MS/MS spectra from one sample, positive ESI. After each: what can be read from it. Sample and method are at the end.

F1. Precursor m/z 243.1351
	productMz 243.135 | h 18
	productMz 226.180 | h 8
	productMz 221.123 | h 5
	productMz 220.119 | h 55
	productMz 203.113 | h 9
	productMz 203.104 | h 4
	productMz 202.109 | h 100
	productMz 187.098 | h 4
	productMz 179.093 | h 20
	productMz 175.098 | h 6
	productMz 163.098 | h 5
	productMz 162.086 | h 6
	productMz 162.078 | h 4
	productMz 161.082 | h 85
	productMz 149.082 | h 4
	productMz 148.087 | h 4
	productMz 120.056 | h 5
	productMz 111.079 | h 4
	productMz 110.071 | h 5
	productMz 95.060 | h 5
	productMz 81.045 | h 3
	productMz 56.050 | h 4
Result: Ion formula C12H15N6+; adduct and structure open. This ion alone may not settle the call. Retention 477 s.

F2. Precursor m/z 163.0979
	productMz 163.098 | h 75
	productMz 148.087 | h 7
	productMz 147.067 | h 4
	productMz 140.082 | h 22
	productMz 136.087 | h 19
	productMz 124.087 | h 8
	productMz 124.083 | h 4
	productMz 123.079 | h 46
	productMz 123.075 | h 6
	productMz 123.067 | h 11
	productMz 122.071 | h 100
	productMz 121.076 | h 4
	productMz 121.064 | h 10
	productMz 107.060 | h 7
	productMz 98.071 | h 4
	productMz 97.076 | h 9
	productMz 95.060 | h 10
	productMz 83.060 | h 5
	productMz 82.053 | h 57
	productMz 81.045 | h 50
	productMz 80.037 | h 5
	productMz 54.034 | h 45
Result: Ion formula C8H11N4+; adduct and structure open. Retention 469 s.

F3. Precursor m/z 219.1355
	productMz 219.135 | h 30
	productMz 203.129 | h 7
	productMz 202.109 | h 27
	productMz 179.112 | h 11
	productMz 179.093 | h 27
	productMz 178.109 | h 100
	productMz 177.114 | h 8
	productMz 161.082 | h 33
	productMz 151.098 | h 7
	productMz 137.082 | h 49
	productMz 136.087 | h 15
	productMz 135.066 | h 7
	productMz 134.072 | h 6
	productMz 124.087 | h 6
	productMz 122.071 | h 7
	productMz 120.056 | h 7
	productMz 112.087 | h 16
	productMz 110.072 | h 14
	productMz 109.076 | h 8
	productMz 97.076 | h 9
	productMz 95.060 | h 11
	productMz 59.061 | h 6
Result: Ion formula C10H15N6+; adduct and structure open. Retention 478 s.

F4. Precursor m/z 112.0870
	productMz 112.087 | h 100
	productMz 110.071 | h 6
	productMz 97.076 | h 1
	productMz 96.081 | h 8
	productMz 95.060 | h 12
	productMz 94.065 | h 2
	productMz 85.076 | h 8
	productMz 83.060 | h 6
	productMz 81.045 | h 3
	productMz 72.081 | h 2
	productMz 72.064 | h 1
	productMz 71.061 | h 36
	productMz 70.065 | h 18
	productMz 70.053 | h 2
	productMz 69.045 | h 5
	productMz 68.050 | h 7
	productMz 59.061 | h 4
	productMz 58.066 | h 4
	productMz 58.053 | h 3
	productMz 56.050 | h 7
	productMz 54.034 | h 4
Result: Ion formula C5H10N3+; adduct and structure open. Retention 466 s.

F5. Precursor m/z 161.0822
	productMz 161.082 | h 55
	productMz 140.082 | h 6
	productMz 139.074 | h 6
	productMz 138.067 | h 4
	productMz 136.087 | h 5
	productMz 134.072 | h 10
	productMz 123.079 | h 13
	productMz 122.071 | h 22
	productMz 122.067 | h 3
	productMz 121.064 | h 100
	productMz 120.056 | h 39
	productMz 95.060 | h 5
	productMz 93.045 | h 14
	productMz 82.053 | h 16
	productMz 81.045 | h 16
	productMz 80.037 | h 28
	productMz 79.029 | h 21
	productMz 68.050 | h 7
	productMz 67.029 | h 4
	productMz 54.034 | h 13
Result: Ion formula C8H9N4+; adduct and structure open. Retention 489 s.

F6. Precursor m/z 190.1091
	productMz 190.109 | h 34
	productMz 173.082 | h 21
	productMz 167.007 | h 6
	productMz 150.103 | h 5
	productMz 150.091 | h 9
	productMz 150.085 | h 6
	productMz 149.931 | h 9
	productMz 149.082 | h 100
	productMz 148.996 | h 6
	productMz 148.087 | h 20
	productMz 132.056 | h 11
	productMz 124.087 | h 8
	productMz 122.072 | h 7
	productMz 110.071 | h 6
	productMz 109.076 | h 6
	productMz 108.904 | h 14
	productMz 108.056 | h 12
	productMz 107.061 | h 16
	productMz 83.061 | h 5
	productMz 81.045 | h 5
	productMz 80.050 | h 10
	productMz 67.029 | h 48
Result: Ion formula C9H12N5+; adduct and structure open. Retention 470 s.

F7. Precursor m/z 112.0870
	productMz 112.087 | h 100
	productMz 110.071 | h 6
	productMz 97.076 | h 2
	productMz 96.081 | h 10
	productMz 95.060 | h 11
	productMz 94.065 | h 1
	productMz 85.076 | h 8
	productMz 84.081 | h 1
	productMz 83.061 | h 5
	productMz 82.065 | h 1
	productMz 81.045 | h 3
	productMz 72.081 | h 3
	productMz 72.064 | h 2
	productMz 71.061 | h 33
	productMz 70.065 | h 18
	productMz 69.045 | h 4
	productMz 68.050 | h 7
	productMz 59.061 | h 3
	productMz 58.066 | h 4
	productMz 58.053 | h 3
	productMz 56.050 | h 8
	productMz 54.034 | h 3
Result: Ion formula C5H10N3+; adduct and structure open. Retention 476 s.

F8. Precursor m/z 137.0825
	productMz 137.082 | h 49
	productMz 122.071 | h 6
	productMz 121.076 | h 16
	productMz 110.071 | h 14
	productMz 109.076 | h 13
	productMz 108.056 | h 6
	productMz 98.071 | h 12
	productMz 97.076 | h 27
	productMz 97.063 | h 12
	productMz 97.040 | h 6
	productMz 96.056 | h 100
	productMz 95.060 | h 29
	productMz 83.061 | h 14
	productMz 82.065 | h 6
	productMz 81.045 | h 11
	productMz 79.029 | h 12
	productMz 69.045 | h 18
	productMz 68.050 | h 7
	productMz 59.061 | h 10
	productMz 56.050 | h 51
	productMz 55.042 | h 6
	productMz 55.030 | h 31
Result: Ion formula C6H9N4+; adduct and structure open. Retention 473 s.

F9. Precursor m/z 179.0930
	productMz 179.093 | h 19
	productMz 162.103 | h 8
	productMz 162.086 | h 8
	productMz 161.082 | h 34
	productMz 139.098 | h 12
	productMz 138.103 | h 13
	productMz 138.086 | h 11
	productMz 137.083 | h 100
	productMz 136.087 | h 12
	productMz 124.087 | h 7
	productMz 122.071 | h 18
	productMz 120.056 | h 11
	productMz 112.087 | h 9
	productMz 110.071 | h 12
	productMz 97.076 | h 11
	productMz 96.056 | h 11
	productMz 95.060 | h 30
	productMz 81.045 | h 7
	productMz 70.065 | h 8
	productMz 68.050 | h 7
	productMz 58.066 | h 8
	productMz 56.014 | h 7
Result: Ion formula C8H11N4O+; adduct and structure open. Retention 485 s.

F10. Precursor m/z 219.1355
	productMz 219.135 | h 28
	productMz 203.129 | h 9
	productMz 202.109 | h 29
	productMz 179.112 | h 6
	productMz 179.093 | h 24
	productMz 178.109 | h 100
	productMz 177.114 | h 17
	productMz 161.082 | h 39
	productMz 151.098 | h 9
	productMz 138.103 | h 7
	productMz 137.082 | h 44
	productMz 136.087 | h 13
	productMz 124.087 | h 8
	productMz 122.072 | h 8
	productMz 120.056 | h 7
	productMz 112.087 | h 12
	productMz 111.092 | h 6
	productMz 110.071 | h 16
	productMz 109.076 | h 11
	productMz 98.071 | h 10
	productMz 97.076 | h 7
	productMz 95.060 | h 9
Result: Ion formula C10H15N6+; adduct and structure open. Retention 489 s.

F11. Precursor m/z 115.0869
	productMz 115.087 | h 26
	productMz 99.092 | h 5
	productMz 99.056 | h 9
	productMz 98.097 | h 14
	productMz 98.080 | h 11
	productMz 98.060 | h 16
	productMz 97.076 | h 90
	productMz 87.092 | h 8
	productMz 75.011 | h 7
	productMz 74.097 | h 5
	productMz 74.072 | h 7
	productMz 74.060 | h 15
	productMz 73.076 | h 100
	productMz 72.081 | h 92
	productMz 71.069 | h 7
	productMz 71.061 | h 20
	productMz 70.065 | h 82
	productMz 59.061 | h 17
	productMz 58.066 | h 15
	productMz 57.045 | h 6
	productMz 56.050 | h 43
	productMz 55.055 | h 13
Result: Ion C5H11N2O+, likely [M+H]+ of C5H10N2O; structure open. Retention 468 s.

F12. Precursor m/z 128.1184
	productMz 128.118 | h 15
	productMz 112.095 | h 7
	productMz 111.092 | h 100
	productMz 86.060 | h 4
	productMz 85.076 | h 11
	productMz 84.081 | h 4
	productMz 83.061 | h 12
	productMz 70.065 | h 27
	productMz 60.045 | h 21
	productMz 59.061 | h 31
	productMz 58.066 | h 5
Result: Ion formula C6H14N3+; adduct and structure open. Retention 466 s.
Chance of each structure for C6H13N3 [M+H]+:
  2-(2-methyl-4,5-dihydroimidazol-1-yl)ethanamine, CC1=NCCN1CCN (10%)
  something else (90%)

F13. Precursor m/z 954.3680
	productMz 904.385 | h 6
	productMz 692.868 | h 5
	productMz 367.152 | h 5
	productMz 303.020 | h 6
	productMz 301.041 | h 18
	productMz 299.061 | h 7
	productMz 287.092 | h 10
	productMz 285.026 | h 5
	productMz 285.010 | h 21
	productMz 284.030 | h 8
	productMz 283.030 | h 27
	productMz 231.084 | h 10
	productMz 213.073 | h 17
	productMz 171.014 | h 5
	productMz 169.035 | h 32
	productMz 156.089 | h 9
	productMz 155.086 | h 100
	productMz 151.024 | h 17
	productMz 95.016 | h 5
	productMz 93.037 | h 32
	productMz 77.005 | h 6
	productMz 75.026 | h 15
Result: No annotation. Retention 474 s.

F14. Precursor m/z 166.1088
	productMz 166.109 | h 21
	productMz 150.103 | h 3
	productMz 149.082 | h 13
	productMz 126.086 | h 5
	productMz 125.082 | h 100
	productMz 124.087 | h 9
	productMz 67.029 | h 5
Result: Ion formula C7H12N5+; adduct and structure open. Retention 481 s.

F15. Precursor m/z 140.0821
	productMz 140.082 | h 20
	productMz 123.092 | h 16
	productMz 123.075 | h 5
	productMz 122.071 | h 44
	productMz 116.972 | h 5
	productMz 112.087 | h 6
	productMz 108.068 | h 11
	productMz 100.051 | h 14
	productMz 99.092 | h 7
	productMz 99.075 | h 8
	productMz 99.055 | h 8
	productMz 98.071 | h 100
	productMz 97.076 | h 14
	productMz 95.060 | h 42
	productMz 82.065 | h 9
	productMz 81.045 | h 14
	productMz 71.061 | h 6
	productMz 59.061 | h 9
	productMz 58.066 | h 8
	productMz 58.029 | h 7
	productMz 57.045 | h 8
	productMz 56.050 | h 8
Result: Ion formula C6H10N3O+; adduct and structure open. Retention 487 s.

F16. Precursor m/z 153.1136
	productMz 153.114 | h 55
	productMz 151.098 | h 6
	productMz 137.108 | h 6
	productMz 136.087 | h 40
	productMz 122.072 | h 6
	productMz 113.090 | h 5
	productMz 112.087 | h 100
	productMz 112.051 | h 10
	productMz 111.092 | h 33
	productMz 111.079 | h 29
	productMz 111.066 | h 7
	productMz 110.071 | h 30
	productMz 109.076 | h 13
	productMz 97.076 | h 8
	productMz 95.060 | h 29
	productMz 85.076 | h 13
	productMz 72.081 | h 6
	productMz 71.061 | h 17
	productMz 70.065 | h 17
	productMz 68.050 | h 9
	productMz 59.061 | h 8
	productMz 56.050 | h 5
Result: Ion formula C7H13N4+; adduct and structure open. Retention 465 s.

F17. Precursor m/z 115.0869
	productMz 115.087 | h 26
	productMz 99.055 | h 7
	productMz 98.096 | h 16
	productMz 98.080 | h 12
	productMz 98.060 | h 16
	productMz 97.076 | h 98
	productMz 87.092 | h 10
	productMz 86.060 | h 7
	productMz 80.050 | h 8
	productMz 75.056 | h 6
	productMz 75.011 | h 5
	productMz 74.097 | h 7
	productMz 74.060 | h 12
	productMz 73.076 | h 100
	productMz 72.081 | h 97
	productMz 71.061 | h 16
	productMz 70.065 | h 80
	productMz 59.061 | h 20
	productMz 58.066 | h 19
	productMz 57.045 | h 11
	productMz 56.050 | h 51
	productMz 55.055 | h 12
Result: Ion C5H11N2O+, likely [M+H]+ of C5H10N2O; structure open. Retention 480 s.

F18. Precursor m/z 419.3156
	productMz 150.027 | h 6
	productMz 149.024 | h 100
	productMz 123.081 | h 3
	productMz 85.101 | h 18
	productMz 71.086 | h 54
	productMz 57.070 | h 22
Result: Ion C26H43O4+; neutral C26H42O4, RDBE 6; structure open. Retention 471 s.

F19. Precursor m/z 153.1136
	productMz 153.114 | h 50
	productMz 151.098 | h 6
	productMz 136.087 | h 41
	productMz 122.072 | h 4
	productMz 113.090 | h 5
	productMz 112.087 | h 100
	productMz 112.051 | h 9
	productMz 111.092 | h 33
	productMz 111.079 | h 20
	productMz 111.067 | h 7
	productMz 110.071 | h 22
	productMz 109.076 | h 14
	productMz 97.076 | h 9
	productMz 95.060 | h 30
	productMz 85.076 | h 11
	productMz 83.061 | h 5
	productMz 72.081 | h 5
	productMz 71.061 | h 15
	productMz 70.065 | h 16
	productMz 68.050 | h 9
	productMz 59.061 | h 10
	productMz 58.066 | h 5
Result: Ion formula C7H13N4+; adduct and structure open. Retention 486 s.

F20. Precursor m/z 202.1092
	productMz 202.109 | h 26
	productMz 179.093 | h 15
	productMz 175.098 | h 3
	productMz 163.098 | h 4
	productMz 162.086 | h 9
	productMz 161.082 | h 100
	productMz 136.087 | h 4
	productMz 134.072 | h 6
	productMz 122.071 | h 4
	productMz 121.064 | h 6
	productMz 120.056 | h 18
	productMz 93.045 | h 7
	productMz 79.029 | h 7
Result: Ion formula C10H12N5+; adduct and structure open. Retention 471 s.

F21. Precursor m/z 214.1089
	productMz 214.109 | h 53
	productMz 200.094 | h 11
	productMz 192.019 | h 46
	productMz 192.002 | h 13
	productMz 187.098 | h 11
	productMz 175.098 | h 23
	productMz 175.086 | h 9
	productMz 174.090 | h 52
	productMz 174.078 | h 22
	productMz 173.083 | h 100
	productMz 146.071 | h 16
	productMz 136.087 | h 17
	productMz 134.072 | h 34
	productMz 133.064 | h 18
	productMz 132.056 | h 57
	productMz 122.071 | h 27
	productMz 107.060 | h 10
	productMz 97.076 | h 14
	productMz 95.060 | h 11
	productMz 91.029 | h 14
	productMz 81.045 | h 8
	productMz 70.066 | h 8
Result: Ion formula C11H12N5+; adduct and structure open. Retention 479 s.

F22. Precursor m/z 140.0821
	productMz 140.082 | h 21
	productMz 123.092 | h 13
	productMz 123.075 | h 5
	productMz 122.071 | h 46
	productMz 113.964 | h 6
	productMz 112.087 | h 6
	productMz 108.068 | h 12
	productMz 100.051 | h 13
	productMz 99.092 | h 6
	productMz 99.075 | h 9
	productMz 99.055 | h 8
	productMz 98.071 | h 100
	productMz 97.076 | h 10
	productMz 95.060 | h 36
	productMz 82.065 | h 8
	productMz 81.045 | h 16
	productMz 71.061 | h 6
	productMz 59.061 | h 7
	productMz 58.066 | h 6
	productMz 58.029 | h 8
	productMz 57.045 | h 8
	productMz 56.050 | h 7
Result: Ion C6H10N3O+, likely [M+H]+ of C6H9N3O; structure open. Retention 477 s.

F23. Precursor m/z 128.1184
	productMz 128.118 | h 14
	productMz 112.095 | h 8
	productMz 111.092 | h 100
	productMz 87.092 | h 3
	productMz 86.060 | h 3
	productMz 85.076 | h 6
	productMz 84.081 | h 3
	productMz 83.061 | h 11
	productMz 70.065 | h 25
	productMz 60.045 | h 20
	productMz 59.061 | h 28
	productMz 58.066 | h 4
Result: Ion formula C6H14N3+; adduct and structure open. Retention 487 s.
Chance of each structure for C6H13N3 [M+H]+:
  2-(2-methyl-4,5-dihydroimidazol-1-yl)ethanamine, CC1=NCCN1CCN (10%)
  something else (90%)

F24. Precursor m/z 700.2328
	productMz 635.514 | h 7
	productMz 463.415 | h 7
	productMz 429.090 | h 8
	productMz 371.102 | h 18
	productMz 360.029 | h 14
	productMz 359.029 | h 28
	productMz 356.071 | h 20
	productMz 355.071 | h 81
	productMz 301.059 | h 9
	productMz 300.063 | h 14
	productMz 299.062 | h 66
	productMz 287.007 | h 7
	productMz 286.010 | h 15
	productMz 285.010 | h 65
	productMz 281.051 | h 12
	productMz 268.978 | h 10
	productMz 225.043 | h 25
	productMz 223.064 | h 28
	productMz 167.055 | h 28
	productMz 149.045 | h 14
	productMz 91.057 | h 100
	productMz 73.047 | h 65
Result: Not annotated. Retention 470 s.

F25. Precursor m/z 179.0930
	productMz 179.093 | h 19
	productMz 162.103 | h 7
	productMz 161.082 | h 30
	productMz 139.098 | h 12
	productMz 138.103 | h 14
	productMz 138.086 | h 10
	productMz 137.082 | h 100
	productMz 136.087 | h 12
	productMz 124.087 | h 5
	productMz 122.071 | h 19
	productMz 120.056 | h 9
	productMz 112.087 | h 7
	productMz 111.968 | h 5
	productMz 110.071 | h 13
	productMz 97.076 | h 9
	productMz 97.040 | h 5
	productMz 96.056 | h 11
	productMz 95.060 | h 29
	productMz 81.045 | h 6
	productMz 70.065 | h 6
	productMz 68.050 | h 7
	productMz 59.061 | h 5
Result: Ion formula C8H11N4O+; adduct and structure open. Retention 474 s.

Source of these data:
MS platform: Q Exactive
Study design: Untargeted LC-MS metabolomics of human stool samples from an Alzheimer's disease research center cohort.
Run type: blank
Title: U19 Stanford ADRC Samples
